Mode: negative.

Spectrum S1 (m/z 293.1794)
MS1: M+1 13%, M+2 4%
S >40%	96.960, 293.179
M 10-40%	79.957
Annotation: C14H29O4S-; most likely C14H30O4S as [M-H]-. No structure assigned. Class: Organic sulfuric acids and derivatives. tR 1.1 min. CE 57.
Possible structures for C14H30O4S [M-H]- (probability): Myristyl sulfate, CCCCCCCCCCCCCCOS(=O)(=O)O: 0.30 | sodium-tetradecyl-sulfate, CCCCC(CC)CCC(CC(C)C)OS(=O)(=O)O: 0.14 | none of these: 0.56
Peak assignments: 96.960 HO4S- | 293.179 C14H29O4S- precursor

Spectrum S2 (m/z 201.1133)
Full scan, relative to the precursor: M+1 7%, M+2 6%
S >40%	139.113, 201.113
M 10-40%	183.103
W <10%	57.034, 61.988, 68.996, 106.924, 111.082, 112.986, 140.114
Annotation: The ion is C10H17O4-. Class: Fatty Acyls. tR 1.4 min. CE 57.
Peak assignments: 57.034 C3H5O- | 111.082 C7H11O- (loss of C3H6O3) | 139.113 C9H15O- (loss of CH2O3) | 183.103 C10H15O3- (loss of H2O) | 201.113 C10H17O4- precursor

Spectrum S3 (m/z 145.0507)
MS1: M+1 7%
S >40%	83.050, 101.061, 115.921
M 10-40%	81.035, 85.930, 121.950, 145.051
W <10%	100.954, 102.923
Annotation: The ion is C6H9O4-. Class: Fatty Acyls. tR 2.0 min. CE 57.
Peak assignments: 81.035 C5H5O- (loss of CH2O2 + H2O) | 83.050 C5H7O- (loss of CH2O3) | 101.061 C5H9O2- (loss of CO2) | 145.051 C6H9O4- precursor

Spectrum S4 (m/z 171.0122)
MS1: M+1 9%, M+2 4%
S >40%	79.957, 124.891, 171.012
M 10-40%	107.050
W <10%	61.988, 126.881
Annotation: The ion is C7H7O3S-. Class: Benzene and substituted derivatives. tR 2.2 min. CE 57.
Peak assignments: 107.050 C7H7O- (loss of O2S) | 171.012 C7H7O3S- precursor

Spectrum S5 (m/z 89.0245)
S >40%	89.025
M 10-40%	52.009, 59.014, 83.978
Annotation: C3H5O3-; most likely C3H6O3 as [M-H]-. No structure assigned. tR 2.3 min. CE 57.
Possible structures for C3H6O3 [M-H]- (probability): 3-hydroxypropionic acid, O=C(O)CCO: 0.36 | Methoxyacetic acid, COCC(=O)O: 0.11 | cyclopropane-1,1,2-triol, OC1CC1(O)O: 0.07 | none of these: 0.46
Peak assignments: 59.014 C2H3O2- (loss of CH2O) | 89.025 C3H5O3- precursor

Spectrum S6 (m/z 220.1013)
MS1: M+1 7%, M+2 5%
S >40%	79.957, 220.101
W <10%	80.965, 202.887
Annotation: C9H18NO3S-; most likely C9H19NO3S as [M-H]-. No structure assigned. tR 5.8 min. CE 57.
Possible structures for C9H19NO3S [M-H]- (probability): CAPS, O=S(=O)(O)CCCNC1CCCCC1: 0.46 | C[N+]1(CCCS(=O)(=O)[O-])CCCCC1: 0.07 | none of these: 0.47

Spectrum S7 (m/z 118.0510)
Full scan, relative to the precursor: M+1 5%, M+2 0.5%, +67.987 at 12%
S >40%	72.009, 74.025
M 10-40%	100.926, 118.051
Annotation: The ion is C4H8NO3-. Class: Carboxylic acids and derivatives. tR 8.2 min. CE 57.
Peak assignments: 72.009 C2H2NO2- (loss of C2H6O) | 74.025 C2H4NO2- (loss of C2H4O) | 118.051 C4H8NO3- precursor

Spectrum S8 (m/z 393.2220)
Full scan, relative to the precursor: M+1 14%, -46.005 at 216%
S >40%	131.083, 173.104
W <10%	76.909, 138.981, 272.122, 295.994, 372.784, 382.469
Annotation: The ion is C13H29N8O6-. This ion alone may not settle the call. tR 9.4 min. CE 57.
Peak assignments: 131.083 C5H11N2O2- | 173.104 C6H13N4O2-

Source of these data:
Study organism: Eggerthella lenta
Mass spectrometer: Thermo Q Exactive HF hybrid Orbitrap
Sample metadata: time point: TP3; sample: R_c_TP3i_2; arg group: R; strain: c; chromatography: HILIC; ACQUITY UPLC BEH Amide (150 x 2.1mm,1.7um); time: 44
Study: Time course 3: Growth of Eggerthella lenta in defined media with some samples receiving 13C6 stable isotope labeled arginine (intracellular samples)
